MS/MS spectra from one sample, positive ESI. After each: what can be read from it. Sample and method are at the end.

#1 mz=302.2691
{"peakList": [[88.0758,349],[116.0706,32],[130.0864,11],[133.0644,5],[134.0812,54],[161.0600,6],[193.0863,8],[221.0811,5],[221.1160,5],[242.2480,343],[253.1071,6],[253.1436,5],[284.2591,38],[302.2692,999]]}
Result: Ion formula C17H36NO3+; adduct and structure open. tR 548 s.
Fragment ions: m/z 88.0758 C4H10NO+; m/z 116.0706 C5H10NO2+; m/z 134.0812 C5H12NO3+; m/z 242.2480 C15H32NO+ (C2H4O2 lost); m/z 284.2591 C17H34NO2+ (H2O lost); m/z 302.2692 C17H36NO3+ precursor

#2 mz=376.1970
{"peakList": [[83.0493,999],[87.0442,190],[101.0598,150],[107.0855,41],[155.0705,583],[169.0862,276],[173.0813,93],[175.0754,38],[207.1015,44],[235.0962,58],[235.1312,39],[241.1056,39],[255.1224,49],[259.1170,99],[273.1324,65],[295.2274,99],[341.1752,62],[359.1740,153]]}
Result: Likely formula C17H26O8 ([M+NH4]+, ion C17H30NO8+). tR 553 s.
Fragment ions: m/z 83.0493 C5H7O+; m/z 87.0442 C4H7O2+; m/z 101.0598 C5H9O2+; m/z 107.0855 C8H11+; m/z 155.0705 C8H11O3+; m/z 169.0862 C9H13O3+; m/z 173.0813 C8H13O4+; m/z 255.1224 C13H19O5+; m/z 259.1170 C12H19O6+

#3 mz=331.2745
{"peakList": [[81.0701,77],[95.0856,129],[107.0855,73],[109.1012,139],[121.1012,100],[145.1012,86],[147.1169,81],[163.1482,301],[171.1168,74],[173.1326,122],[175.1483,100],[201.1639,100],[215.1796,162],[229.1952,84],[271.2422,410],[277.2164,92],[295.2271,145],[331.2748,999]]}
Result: Best ion formula, uncertain: C21H35N2O+. This ion alone may not settle the call. tR 555 s.
Fragment ions: m/z 81.0701 C6H9+; m/z 95.0856 C7H11+; m/z 107.0855 C8H11+; m/z 109.1012 C8H13+; m/z 121.1012 C9H13+; m/z 145.1012 C11H13+; m/z 147.1169 C11H15+; m/z 163.1482 C12H19+; m/z 171.1168 C13H15+; m/z 173.1326 C13H17+; m/z 175.1483 C13H19+; m/z 201.1639 C15H21+; m/z 215.1796 C16H23+; m/z 229.1952 C17H25+; m/z 271.2422 C20H31+ (CH4N2O lost); m/z 331.2748 C21H35N2O+ precursor

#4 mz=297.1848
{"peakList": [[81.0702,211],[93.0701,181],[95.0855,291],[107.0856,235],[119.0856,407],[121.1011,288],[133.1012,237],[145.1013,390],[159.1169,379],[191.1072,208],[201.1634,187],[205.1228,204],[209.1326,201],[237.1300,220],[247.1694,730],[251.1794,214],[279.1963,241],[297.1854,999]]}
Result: Ion formula C20H25O2+; adduct and structure open. tR 557 s.
Fragment ions: m/z 81.0702 C6H9+; m/z 93.0701 C7H9+; m/z 95.0855 C7H11+; m/z 107.0856 C8H11+; m/z 119.0856 C9H11+; m/z 121.1011 C9H13+; m/z 133.1012 C10H13+; m/z 145.1013 C11H13+; m/z 159.1169 C12H15+; m/z 191.1072 C12H15O2+; m/z 201.1634 C15H21+ (C5H4O2 lost); m/z 205.1228 C13H17O2+ (C7H8 lost); m/z 209.1326 C16H17+ (C4H8O2 lost); m/z 247.1694 C16H23O2+ (C4H2 lost); m/z 251.1794 C19H23+ (CH2O2 lost); m/z 297.1854 C20H25O2+ precursor

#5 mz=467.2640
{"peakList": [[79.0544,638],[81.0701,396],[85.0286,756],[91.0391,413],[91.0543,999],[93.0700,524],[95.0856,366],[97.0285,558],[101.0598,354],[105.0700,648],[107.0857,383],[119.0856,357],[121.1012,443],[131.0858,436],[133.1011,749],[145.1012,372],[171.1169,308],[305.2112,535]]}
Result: Ion formula C25H39O8+; adduct and structure open. tR 558 s.
Fragment ions: m/z 79.0544 C6H7+; m/z 81.0701 C6H9+; m/z 85.0286 C4H5O2+; m/z 91.0391 C3H7O3+; m/z 91.0543 C7H7+; m/z 93.0700 C7H9+; m/z 95.0856 C7H11+; m/z 97.0285 C5H5O2+; m/z 101.0598 C5H9O2+; m/z 105.0700 C8H9+; m/z 107.0857 C8H11+; m/z 119.0856 C9H11+; m/z 121.1012 C9H13+; m/z 131.0858 C10H11+; m/z 133.1011 C10H13+; m/z 145.1012 C11H13+; m/z 171.1169 C13H15+; m/z 305.2112 C19H29O3+

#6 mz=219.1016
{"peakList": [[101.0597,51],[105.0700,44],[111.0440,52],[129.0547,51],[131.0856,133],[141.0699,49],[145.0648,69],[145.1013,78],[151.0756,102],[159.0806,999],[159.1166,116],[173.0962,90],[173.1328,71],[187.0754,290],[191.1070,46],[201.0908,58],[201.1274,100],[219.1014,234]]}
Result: Ion formula C13H15O3+; adduct and structure open. tR 558 s.
Fragment ions: m/z 101.0597 C5H9O2+; m/z 105.0700 C8H9+; m/z 111.0440 C6H7O2+; m/z 129.0547 C6H9O3+ (C7H6 lost); m/z 131.0856 C10H11+ (C3H4O3 lost); m/z 141.0699 C11H9+ (C2H6O3 lost); m/z 145.0648 C10H9O+ (C3H6O2 lost); m/z 145.1013 C11H13+ (C2H2O3 lost); m/z 151.0756 C9H11O2+ (C4H4O lost); m/z 159.0806 C11H11O+ (C2H4O2 lost); m/z 173.0962 C12H13O+ (CH2O2 lost); m/z 187.0754 C12H11O2+ (CH4O lost); m/z 191.1070 C12H15O2+ (CO lost); m/z 201.0908 C13H13O2+ (H2O lost); m/z 219.1014 C13H15O3+ precursor

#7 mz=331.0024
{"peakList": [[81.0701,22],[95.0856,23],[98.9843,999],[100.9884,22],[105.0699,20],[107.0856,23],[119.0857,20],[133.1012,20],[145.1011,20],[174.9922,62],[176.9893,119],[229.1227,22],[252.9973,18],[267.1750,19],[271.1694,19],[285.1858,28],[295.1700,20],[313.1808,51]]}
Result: Not annotated. tR 567 s.

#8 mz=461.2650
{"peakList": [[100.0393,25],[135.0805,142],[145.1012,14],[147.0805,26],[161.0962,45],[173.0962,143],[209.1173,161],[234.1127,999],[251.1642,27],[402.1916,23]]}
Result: Likely formula C25H33NO6 ([M+NH4]+, ion C25H37N2O6+). tR 573 s.
Candidates for C25H33NO6 [M+NH4]+, with the chance of each: CC(C)OCC(O)COc1ccc(C(C)(C)c2ccc(OCC3CNC(=O)O3)cc2)cc1 (in silico): 20%; something else: 80%
Fragment ions: m/z 135.0805 C9H11O+; m/z 161.0962 C11H13O+; m/z 173.0962 C12H13O+; m/z 209.1173 C12H17O3+; m/z 234.1127 C13H16NO3+

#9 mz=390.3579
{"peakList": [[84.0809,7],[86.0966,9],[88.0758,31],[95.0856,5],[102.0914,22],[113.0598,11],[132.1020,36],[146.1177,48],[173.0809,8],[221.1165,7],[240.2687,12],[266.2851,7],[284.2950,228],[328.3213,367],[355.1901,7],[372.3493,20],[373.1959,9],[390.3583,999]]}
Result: Ion formula C22H48NO4+; adduct and structure open. tR 574 s.
Fragment ions: m/z 88.0758 C4H10NO+; m/z 102.0914 C5H12NO+; m/z 132.1020 C6H14NO2+; m/z 146.1177 C7H16NO2+; m/z 284.2950 C18H38NO+; m/z 328.3213 C20H42NO2+ (C2H6O2 lost); m/z 390.3583 C22H48NO4+ precursor

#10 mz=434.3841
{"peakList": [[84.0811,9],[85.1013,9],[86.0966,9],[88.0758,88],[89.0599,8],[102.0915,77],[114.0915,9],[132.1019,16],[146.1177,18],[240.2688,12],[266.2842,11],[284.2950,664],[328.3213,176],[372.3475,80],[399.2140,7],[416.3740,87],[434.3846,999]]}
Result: Ion formula C24H52NO5+; adduct and structure open. tR 574 s.
Fragment ions: m/z 88.0758 C4H10NO+; m/z 102.0915 C5H12NO+; m/z 284.2950 C18H38NO+; m/z 328.3213 C20H42NO2+; m/z 372.3475 C22H46NO3+ (C2H6O2 lost); m/z 416.3740 C24H50NO4+ (H2O lost); m/z 434.3846 C24H52NO5+ precursor

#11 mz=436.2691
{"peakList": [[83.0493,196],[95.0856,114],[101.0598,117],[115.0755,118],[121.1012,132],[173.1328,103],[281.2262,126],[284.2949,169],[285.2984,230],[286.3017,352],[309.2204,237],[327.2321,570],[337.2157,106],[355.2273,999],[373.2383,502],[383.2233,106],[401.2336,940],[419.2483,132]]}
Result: Likely formula C24H34O6 ([M+NH4]+, ion C24H38NO6+). tR 575 s.
Candidates for C24H34O6 [M+NH4]+, with the chance of each: CC(C)C1=CC23CCC4C(C)(C(=O)O)CCCC4(C)C2CC1C(C(=O)O)C3C(=O)O: 36%; CC(C)C1=CC23CCC4C(C)(C(=O)O)CCCC4(C)C2CC1C(OC=O)C3C(=O)O: 6%; CC(C)C12C=C3C(CC4C(C)(C(=O)O)CCCC4(C)C3CC1)C(C(=O)O)C2C(=O)O: 4%; something else: 54%
Fragment ions: m/z 83.0493 C5H7O+; m/z 95.0856 C7H11+; m/z 101.0598 C5H9O2+; m/z 115.0755 C6H11O2+; m/z 121.1012 C9H13+; m/z 173.1328 C13H17+; m/z 281.2262 C21H29+; m/z 327.2321 C22H31O2+; m/z 337.2157 C23H29O2+ (CH9NO4 lost); m/z 355.2273 C23H31O3+ (CH7NO3 lost); m/z 373.2383 C23H33O4+ (CH5NO2 lost); m/z 401.2336 C24H33O5+ (H2O + NH3 lost)

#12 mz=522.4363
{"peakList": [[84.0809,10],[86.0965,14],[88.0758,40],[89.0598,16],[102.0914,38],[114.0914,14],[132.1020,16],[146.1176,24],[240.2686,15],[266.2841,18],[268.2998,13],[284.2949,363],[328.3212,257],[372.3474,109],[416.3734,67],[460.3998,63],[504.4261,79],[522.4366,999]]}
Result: Best ion formula, uncertain: C28H60NO7+. tR 576 s.
Candidates for C28H59NO7 [M+H]+, with the chance of each: CCCCCCCCCCCCCCN(CCOCCOCCO)CCOCCOCCOCCO (in silico): 9%; CCCCCCCCCCCCCCN(CCOCCO)CCOCCOCCOCCOCCO (in silico): 4%; something else: 87%
Fragment ions: m/z 88.0758 C4H10NO+; m/z 102.0914 C5H12NO+; m/z 132.1020 C6H14NO2+; m/z 146.1176 C7H16NO2+; m/z 240.2686 C16H34N+; m/z 266.2841 C18H36N+; m/z 284.2949 C18H38NO+; m/z 328.3212 C20H42NO2+; m/z 372.3474 C22H46NO3+; m/z 416.3734 C24H50NO4+; m/z 460.3998 C26H54NO5+ (C2H6O2 lost); m/z 504.4261 C28H58NO6+ (H2O lost); m/z 522.4366 C28H60NO7+ precursor

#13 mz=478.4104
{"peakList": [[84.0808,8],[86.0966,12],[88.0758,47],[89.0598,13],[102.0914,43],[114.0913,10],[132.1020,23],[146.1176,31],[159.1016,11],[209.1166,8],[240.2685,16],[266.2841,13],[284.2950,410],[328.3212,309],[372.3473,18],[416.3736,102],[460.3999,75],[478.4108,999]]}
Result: Likely formula C26H55NO6 ([M+H]+, ion C26H56NO6+). tR 577 s.
Candidates for C26H55NO6 [M+H]+, with the chance of each: CCCCCCCCCCCCCCN(CCOCCO)CCOCCOCCOCCO (in silico): 5%; CCCCCCCCCCCCCCN(CCOCCOCCO)CCOCCOCCO (in silico): 5%; something else: 90%
Fragment ions: m/z 88.0758 C4H10NO+; m/z 102.0914 C5H12NO+; m/z 132.1020 C6H14NO2+; m/z 146.1176 C7H16NO2+; m/z 284.2950 C18H38NO+; m/z 328.3212 C20H42NO2+; m/z 372.3473 C22H46NO3+; m/z 416.3736 C24H50NO4+ (C2H6O2 lost); m/z 460.3999 C26H54NO5+ (H2O lost); m/z 478.4108 C26H56NO6+ precursor

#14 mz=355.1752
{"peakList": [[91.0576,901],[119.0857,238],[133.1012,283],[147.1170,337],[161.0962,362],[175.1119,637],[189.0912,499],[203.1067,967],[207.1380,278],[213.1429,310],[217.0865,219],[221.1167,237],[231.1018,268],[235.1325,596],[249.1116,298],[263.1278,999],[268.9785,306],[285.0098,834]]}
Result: Likely formula C18H26O7 ([M+H]+, ion C18H27O7+). tR 586 s.
Fragment ions: m/z 119.0857 C9H11+; m/z 133.1012 C10H13+; m/z 147.1170 C11H15+; m/z 161.0962 C11H13O+; m/z 175.1119 C12H15O+; m/z 189.0912 C12H13O2+; m/z 203.1067 C13H15O2+; m/z 207.1380 C13H19O2+; m/z 221.1167 C13H17O3+; m/z 235.1325 C14H19O3+; m/z 249.1116 C14H17O4+; m/z 263.1278 C15H19O4+ (C3H8O3 lost)

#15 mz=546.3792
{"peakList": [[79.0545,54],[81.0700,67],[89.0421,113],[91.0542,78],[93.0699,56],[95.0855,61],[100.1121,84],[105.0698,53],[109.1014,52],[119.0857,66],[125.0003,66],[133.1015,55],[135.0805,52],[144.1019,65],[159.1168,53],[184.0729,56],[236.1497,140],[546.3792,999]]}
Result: LDGTS 22:6, C32H51NO6, [M+H]+; lyso-DGTS or lyso-DGTA betaine lipid by its class-specific fragments. Double-bond position and branching are not determined. tR 595 s.
Fragment ions: m/z 79.0545 C6H7+; m/z 81.0700 C6H9+; m/z 91.0542 C7H7+; m/z 93.0699 C7H9+; m/z 95.0855 C7H11+; m/z 100.1121 C6H14N+; m/z 105.0698 C8H9+; m/z 109.1014 C8H13+; m/z 119.0857 C9H11+; m/z 133.1015 C10H13+; m/z 135.0805 C9H11O+; m/z 144.1019 C7H14NO2+; m/z 159.1168 C12H15+; m/z 236.1497 C10H22NO5+; m/z 546.3792 C32H52NO6+ precursor

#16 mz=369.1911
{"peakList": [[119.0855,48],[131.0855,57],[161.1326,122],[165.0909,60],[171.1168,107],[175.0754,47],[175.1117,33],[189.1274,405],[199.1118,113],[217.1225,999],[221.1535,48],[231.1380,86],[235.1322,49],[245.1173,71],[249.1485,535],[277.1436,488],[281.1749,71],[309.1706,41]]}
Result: Ion formula C19H29O7+; adduct and structure open. tR 599 s.
Fragment ions: m/z 119.0855 C9H11+; m/z 131.0855 C10H11+; m/z 161.1326 C12H17+; m/z 165.0909 C10H13O2+; m/z 171.1168 C13H15+; m/z 175.0754 C11H11O2+; m/z 189.1274 C13H17O+; m/z 199.1118 C14H15O+; m/z 217.1225 C14H17O2+; m/z 221.1535 C14H21O2+; m/z 231.1380 C15H19O2+; m/z 235.1322 C14H19O3+; m/z 249.1485 C15H21O3+; m/z 277.1436 C16H21O4+ (C3H8O3 lost); m/z 281.1749 C16H25O4+ (C3H4O3 lost); m/z 309.1706 C17H25O5+ (C2H4O2 lost)

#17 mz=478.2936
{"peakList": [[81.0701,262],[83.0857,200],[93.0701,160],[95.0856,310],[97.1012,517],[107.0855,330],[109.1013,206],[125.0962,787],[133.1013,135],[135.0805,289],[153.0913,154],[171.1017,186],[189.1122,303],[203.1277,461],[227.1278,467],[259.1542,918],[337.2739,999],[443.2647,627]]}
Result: [M+H]+ of LPE 18:2, C23H44NO7P (rule-based lipid annotation). tR 606 s.
Fragment ions: m/z 81.0701 C6H9+; m/z 83.0857 C6H11+; m/z 93.0701 C7H9+; m/z 95.0856 C7H11+; m/z 97.1012 C7H13+; m/z 107.0855 C8H11+; m/z 109.1013 C8H13+; m/z 125.0962 C8H13O+; m/z 133.1013 C10H13+; m/z 135.0805 C9H11O+; m/z 153.0913 C9H13O2+; m/z 171.1017 C9H15O3+; m/z 189.1122 C9H17O4+; m/z 203.1277 C10H19O4+; m/z 227.1278 C12H19O4+; m/z 337.2739 C21H37O3+

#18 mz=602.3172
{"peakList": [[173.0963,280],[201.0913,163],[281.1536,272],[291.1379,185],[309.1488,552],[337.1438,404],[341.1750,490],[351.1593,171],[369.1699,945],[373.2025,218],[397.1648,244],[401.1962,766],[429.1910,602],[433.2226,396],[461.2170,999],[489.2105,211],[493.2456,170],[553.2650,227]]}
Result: Not annotated. tR 618 s.

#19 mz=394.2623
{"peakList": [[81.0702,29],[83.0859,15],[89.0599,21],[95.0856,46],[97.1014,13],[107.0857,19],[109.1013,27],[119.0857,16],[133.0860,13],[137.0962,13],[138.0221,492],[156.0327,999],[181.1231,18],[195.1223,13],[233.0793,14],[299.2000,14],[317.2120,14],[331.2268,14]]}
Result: Likely formula C19H39NO5S ([M+H]+, ion C19H40NO5S+). tR 633 s.
Candidates for C19H39NO5S [M+H]+, with the chance of each: CCCCCCCCCCCCCCCC(=O)NCC(O)CS(=O)(=O)O (in silico): 10%; CCCCCCCCCCCCCCCC(=O)NC(CO)CS(=O)(=O)O (in silico): 3%; something else: 87%
Fragment ions: m/z 95.0856 C7H11+; m/z 138.0221 C3H8NO3S+; m/z 156.0327 C3H10NO4S+

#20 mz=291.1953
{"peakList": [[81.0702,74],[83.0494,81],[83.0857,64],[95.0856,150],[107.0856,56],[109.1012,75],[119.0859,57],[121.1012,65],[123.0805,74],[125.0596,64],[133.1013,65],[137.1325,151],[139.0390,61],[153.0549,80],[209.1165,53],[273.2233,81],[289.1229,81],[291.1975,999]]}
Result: Unknown. tR 638 s.

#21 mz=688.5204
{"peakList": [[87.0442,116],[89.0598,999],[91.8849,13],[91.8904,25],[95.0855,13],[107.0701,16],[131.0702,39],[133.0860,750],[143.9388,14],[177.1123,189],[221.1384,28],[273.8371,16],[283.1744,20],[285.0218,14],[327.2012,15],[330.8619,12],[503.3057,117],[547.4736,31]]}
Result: Likely formula C34H70O12 ([M+NH4]+, ion C34H74NO12+). tR 651 s.
Candidates for C34H70O12 [M+NH4]+, with the chance of each: CCCCCCCCCCCCOCCOCCOCCOCCOCCOCCOCCOCCOCCOCCOCCO: 36%; CCCCCCCCCCC(C)OCCOCCOCCOCCOCCOCCOCCOCCOCCOCCOCCO (in silico): 4%; something else: 60%
Fragment ions: m/z 87.0442 C4H7O2+; m/z 89.0598 C4H9O2+; m/z 133.0860 C6H13O3+; m/z 177.1123 C8H17O4+; m/z 503.3057 C22H47O12+

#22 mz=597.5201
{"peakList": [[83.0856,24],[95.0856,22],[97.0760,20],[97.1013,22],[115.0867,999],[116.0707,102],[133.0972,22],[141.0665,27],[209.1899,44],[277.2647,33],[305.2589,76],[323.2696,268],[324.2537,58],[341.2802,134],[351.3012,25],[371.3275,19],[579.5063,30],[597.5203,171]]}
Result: Likely formula C35H68N2O5 ([M+H]+, ion C35H69N2O5+). tR 652 s.
Candidates for C35H68N2O5 [M+H]+, with the chance of each: CCCCCCCCCCCCCCCC(=O)OC(CCCCCCCCCCC)CC(=O)NC(CCCN)C(=O)O (in silico): 19%; CCCCCCCCCCCCCCCC(=O)OC(CCCCCC)CCCCCCC(=O)NC(CCCN)C(=O)O: 4%; CCCCCCCCCCCCCCCC(=O)NCCCC(NC(=O)CC(O)CCCCCCCCCCC)C(=O)O (in silico): 3%; something else: 74%
Fragment ions: m/z 115.0867 C5H11N2O+; m/z 116.0707 C5H10NO2+; m/z 209.1899 C14H25O+; m/z 305.2589 C19H33N2O+; m/z 323.2696 C19H35N2O2+; m/z 324.2537 C19H34NO3+; m/z 341.2802 C19H37N2O3+; m/z 597.5203 C35H69N2O5+ precursor

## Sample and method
Source given for the study: environmental samples
Mass spectrometer: Q Exactive
Study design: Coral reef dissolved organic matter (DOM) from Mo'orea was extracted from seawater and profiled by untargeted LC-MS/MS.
Method: Q Exactive LC-MS/MS, PPL extract
Setting: coral reef, Mo'orea
Material: seawater DOM (PPL extract)
Project: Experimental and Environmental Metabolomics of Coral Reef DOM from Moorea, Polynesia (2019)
